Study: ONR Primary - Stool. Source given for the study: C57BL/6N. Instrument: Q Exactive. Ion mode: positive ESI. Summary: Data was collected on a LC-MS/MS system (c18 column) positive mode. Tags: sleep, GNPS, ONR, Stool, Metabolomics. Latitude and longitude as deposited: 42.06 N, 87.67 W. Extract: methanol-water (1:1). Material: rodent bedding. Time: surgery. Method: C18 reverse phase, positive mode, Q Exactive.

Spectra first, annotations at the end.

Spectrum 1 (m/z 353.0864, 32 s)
vs (50-100%):
177.0551 [C10H9O3+] 249.0760 [C13H13O5+]
s (20-50%):
203.0701 [C12H11O3+] 231.0647 [C13H11O4+]
m (5-20%):
58.9482 76.0026 77.8731 87.0074 [C3H3O3+] 87.0979 134.0597 139.0386 [C7H7O3+] 162.0552 190.0489 199.0393 [C12H7O3+] 205.0495 [C11H9O4+] 208.0600
Spectrum 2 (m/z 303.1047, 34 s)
vs (50-100%):
203.0525 [C6H12NaO6+] 303.1045 [C11H20NaO8+ (precursor)]
s (20-50%):
141.0523 [C5H10NaO3+]
m (5-20%):
185.0426 [C6H10NaO5+]
w (0-5%):
52.0780 71.0157 143.0867 258.8918 293.3384
Spectrum 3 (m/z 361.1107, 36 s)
vs (50-100%):
317.1205 [C12H22NaO8+ (CO2 lost)] 361.1106 [C13H22NaO10+ (precursor)]
m (5-20%):
275.1100 [C10H20NaO7+ (C3H2O3 lost)]
w (0-5%):
113.0572 185.0418 227.0530 [C8H12NaO6+] 299.1107 [C12H20NaO7+ (CH2O3 lost)] 318.1235
Spectrum 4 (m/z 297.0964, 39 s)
vs (50-100%):
159.0807 [C11H11O+] 251.0906 [C13H15O5+ (CH2O2 lost)]
s (20-50%):
147.0806 [C10H11O+] 187.0760 [C12H11O2+] 223.0969 [C12H15O4+ (C2H2O3 lost)] 297.0970 [C14H17O7+ (precursor)]
m (5-20%):
131.0853 [C10H11+] 145.0643 [C10H9O+] 161.0593 [C10H9O2+] 173.0596 [C11H9O2+] 175.0747 [C11H11O2+] 183.0067 203.0699 [C12H11O3+ (C2H6O4 lost)] 205.0489 [C11H9O4+ (C3H8O3 lost)] 205.0860 [C12H13O3+ (C2H4O4 lost)] 215.0706 [C13H11O3+ (CH6O4 lost)] 232.9277 233.0821
Spectrum 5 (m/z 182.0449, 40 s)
vs (50-100%):
136.0394 [C7H6NO2+ (CH2O2 lost)] 164.0343 [C8H6NO3+ (H2O lost)]
s (20-50%):
81.0336 [C5H5O+] 137.0597
m (5-20%):
72.9374 94.0649 [C6H8N+ (C2O4 lost)] 108.0445 [C6H6NO+ (C2H2O3 lost)] 113.9635 116.9655 116.9727 116.9858 118.9671 119.0494 131.9740 140.0695 140.9514 182.0446 [C8H8NO4+ (precursor)]
w (0-5%):
72.0950 90.9545 109.0287 [C6H5O2+ (C2H3NO2 lost)] 122.0593 139.9817 152.0345 [C7H6NO3+ (CH2O lost)] 154.0856 164.0708
Spectrum 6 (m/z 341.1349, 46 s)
vs (50-100%):
207.0766 [C10H11N2O3+]
s (20-50%):
81.0336 [C5H5O+] 323.1235 [C15H19N2O6+ (H2O lost)]
m (5-20%):
69.0339 [C4H5O+] 99.0442 [C5H7O2+] 189.0655 [C10H9N2O2+] 191.0813 [C10H11N2O2+] 341.1361 [C15H21N2O7+ (precursor)]
w (0-5%):
71.0495 [C4H7O+] 117.0544 165.9748 208.0791 223.7647
Spectrum 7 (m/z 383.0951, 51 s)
vs (50-100%):
383.0949 [C15H20NaO10+ (precursor)]
s (20-50%):
185.0424 [C6H10NaO5+]
m (5-20%):
221.0430
w (0-5%):
63.9287 91.9107 107.8579 147.0467 220.0342
Spectrum 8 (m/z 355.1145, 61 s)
vs (50-100%):
221.0559 [C10H9N2O4+]
s (20-50%):
81.0336 [C5H5O+] 337.1027 [C15H17N2O7+ (H2O lost)]
m (5-20%):
69.0337 [C4H5O+] 99.0439 [C5H7O2+]
w (0-5%):
71.0494 [C4H7O+] 222.0559 [C14H8NO2+] 255.2800
Spectrum 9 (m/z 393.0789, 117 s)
vs (50-100%):
247.0422 [C7H12NaO8+]
s (20-50%):
147.0440 [C9H7O2+]
m (5-20%):
393.0803 [C16H18NaO10+ (precursor)]
w (0-5%):
88.8661 99.9278 102.1332 119.0493 169.0264 [C9H6NaO2+] 229.0324 [C7H10NaO7+] 247.0668 248.0467 358.9029 377.3776
Spectrum 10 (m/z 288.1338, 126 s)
vs (50-100%):
177.0545 [C10H9O3+]
s (20-50%):
112.0869 [C5H10N3+] 145.0285 [C9H5O2+]
m (5-20%):
95.0602 [C5H7N2+] 288.1335 [C15H18N3O3+ (precursor)]
w (0-5%):
90.9766 138.0654 178.0575
Spectrum 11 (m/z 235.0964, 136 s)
vs (50-100%):
121.0649 [C8H9O+] 147.0804 [C10H11O+ (C3H4O3 lost)] 158.0725 [C11H10O+•] 235.0960 [C13H15O4+ (precursor)]
s (20-50%):
161.0956 [C11H13O+ (C2H2O3 lost)] 175.0751 [C11H11O2+ (C2H4O2 lost)]
m (5-20%):
91.0541 [C7H7+] 119.0486 [C8H7O+] 143.0484 [C10H7O+ (C3H8O3 lost)] 145.0648 [C10H9O+ (C3H6O3 lost)] 171.0443 [C11H7O2+ (C2H8O2 lost)] 171.0804 [C12H11O+ (CH2O2 + H2O lost)] 173.0969 [C12H13O+ (CH2O3 lost)] 177.0536 189.0899 199.0761 [C13H11O2+ (2 H2O lost)] 203.0700 [C12H11O3+ (CH4O lost)]
Spectrum 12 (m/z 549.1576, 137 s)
vs (50-100%):
205.0471 [C9H10NaO4+] 549.1573 [C24H30NaO13+ (precursor)]
s (20-50%):
267.0829 [C11H16NaO6+]
m (5-20%):
305.0636 [C13H14NaO7+]
w (0-5%):
206.0510 266.0737 376.2123 427.1117
Spectrum 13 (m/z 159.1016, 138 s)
vs (50-100%):
57.0704 [C4H9+] 85.0649 [C5H9O+ (C3H6O2 lost)] 159.1016 [C8H15O3+ (precursor)]
s (20-50%):
57.0340 [C3H5O+] 103.0753 [C5H11O2+ (C3H4O lost)] 131.0491
m (5-20%):
103.0540 117.9595
w (0-5%):
58.0738 61.0289 [C2H5O2+ (C6H10O lost)] 76.9332 86.0682 113.9638
Spectrum 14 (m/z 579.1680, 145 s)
vs (50-100%):
205.0469 [C9H10NaO4+] 579.1680 [C25H32NaO14+ (precursor)]
s (20-50%):
267.0836 [C11H16NaO6+]
m (5-20%):
266.0753 301.0721 335.0737 [C14H16NaO8+]
w (0-5%):
206.0513 268.0874
Spectrum 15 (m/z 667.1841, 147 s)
vs (50-100%):
192.0391 [C8H9NaO4+•]
s (20-50%):
505.1313 [C22H26NaO12+] 667.1870 [C28H36NaO17+ (precursor)]
m (5-20%):
177.0156 [C7H6NaO4+] 193.0447 335.0737 [C14H16NaO8+] 355.1016 [C16H19O9+]
w (0-5%):
190.0232 354.0911 480.7292
Spectrum 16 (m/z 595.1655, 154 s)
vs (50-100%):
325.0701 [C18H13O6+] 337.0706 [C19H13O6+] 379.0807
s (20-50%):
295.0596 [C17H11O5+] 307.0595 [C18H11O5+] 349.0698 355.0825 391.0799 403.0796 409.0927 427.1027 [C22H19O9+] 439.1031 457.1118 [C23H21O10+]
m (5-20%):
351.0863 361.0713 365.1026 [C21H17O6+] 421.0916 481.1139 [C25H21O10+] 523.1243 [C27H23O11+ (H8O4 lost)] 541.1346 [C27H25O12+ (3 H2O lost)]
w (0-5%):
85.0289 [C4H5O2+] 121.0280 151.0395 294.0524 313.0706 [C17H13O6+] 321.0742 326.0760 335.0920 375.0867 410.0951 458.1154 463.1037 [C25H19O9+] 475.1237 499.1211 511.1206 512.1285
Spectrum 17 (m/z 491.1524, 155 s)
vs (50-100%):
205.0471 [C9H10NaO4+]
m (5-20%):
206.0511 266.0752 [C11H15NaO6+•] 491.1515 [C22H28NaO11+ (precursor)]
w (0-5%):
267.0839
Spectrum 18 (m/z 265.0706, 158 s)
vs (50-100%):
145.0282 [C9H5O2+] 175.0389 [C10H7O3+ (C3H6O3 lost)] 177.0546 [C10H9O3+ (C3H4O3 lost)]
s (20-50%):
119.0492 [C8H7O+] 147.0440 [C9H7O2+] 201.0549 [C12H9O3+ (CH2O2 + H2O lost)] 219.0652 [C12H11O4+ (CH2O2 lost)]
m (5-20%):
81.0336 [C5H5O+] 91.0542 [C7H7+] 117.0335 [C8H5O+] 121.0286 [C7H5O2+] 163.0384 [C9H7O3+] 173.0594 [C11H9O2+ (C2H4O4 lost)] 176.0459 [C10H8O3+•] 243.0436 265.0703 [C13H13O6+ (precursor)]
w (0-5%):
72.0811 115.8724 131.0852 135.9213 141.9239 148.1740 171.0730 178.0577 244.9952 247.1306 248.1278

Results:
1 (353.0864): The ion is C16H17O9+.
2 (303.1047): C11H20NaO8+; most likely C11H20O8 as [M+Na]+. No structure assigned. Likely class: Fatty Acyls.
3 (361.1107): C13H22NaO10+; most likely C13H22O10 as [M+Na]+. No structure assigned.
4 (297.0964): C14H17O7+; most likely C14H16O7 as [M+H]+. No structure assigned.
Candidates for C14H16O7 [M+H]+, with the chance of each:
- CC12COC(=O)C1(O)C1CC3(CC(=O)O1)C(O)CC1OC132 (0.26)
- CC1C(O)C=C2C3COC(=O)C3(O)C3CC21C(O)C(=O)O3 (0.11)
- something else (0.63)
5 (182.0449): C8H8NO4+; most likely C8H7NO4 as [M+H]+. No structure assigned.
Candidates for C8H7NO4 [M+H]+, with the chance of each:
- O=C1Nc2ccc(O)cc2OC1O (0.09)
- DIBOA, O=C1C(O)Oc2ccccc2N1O (0.04)
- something else (0.87)
6 (341.1349): C15H21N2O7+; most likely C15H20N2O7 as [M+H]+. No structure assigned.
7 (383.0951): C15H20NaO10+; most likely C15H20O10 as [M+Na]+. No structure assigned.
Candidates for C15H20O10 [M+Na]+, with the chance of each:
- Glucosyringic acid, COc1cc(C(=O)O)cc(OC)c1OC1OC(CO)C(O)C(O)C1O (0.14)
- Benzoic acid + 1O, 2MeO, O-Hex, COc1cc(C(=O)OC2OC(CO)C(O)C(O)C2O)cc(OC)c1O (0.08)
- COc1cc(C(=O)OC2OC(CO)C(O)C(O)C2O)cc(O)c1OC (0.03)
- something else (0.75)
8 (355.1145): C15H19N2O8+; most likely C15H18N2O8 as [M+H]+. No structure assigned.
9 (393.0789): C16H18NaO10+; most likely C16H18O10 as [M+Na]+. No structure assigned.
10 (288.1338): The ion is C15H18N3O3+.
11 (235.0964): C13H15O4+; most likely C13H14O4 as [M+H]+. No structure assigned.
12 (549.1576): C24H30NaO13+; most likely C24H30O13 as [M+Na]+. No structure assigned.
Candidates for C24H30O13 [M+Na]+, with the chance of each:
- COc1cc(C(O)C(O)CO)cc(OC)c1OC1OC(COC(=O)c2ccc(O)cc2)C(O)C(O)C1O (in silico) (0.18)
- something else (0.82)
13 (159.1016): The ion is C8H15O3+.
Candidates, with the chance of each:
- 3-oxopropyl 3-methylbutanoate, CC(C)CC(=O)OCCC=O as [M+H]+ (0.07)
- pentanoic acid 2,3-dihydroxy-propyl ester, CCCCC(=O)OCC(O)CO as [M+H-H2O]+ (0.04)
- 1,3-dihydroxypropan-2-yl 3-methylbutanoate, CC(C)CC(=O)OC(CO)CO as [M+H-H2O]+ (0.03)
- something else (0.86)
14 (579.1680): C25H32NaO14+; most likely C25H32O14 as [M+Na]+. No structure assigned.
Candidates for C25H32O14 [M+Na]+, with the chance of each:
- COc1cc(C(=O)OCC2OC(Oc3c(OC)cc(C(O)C(O)CO)cc3OC)C(O)C(O)C2O)ccc1O (in silico) (0.13)
- something else (0.87)
15 (667.1841): C28H36NaO17+; most likely C28H36O17 as [M+Na]+. No structure assigned. Likely class: Tannins.
16 (595.1655): Neutral formula C27H30O15 ([M+H]+); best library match Vicenin 2, SMILES O=c1cc(-c2ccc(O)cc2)oc2c(C3OC(CO)C(O)C(O)C3O)c(O)c(C3OC(CO)C(O)C(O)C3O)c(O)c12. Ambiguous: 5,7-dihydroxy-3-(4-hydroxyphenyl)-6,8-bis[3,4,5-trihydroxy-6-(hydroxymethyl)oxan-2-yl]chromen-4-one (O=c1c(-c2ccc(O)cc2)coc2c(C3OC(CO)C(O)C(O)C3O)c(O)c(C3OC(CO)C(O)C(O)C3O)c(O)c12) fits too. Belongs to Phenylpropanoids and polyketides / Flavonoids.
17 (491.1524): C22H28NaO11+; most likely C22H28O11 as [M+Na]+. No structure assigned.
Candidates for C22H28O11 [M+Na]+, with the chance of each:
- COc1cc(C(=O)C(CO)Oc2c(OC)cc(C(O)C(O)CO)cc2OC)cc(OC)c1O (in silico) (0.19)
- something else (0.81)
18 (265.0706): The ion is C13H13O6+.
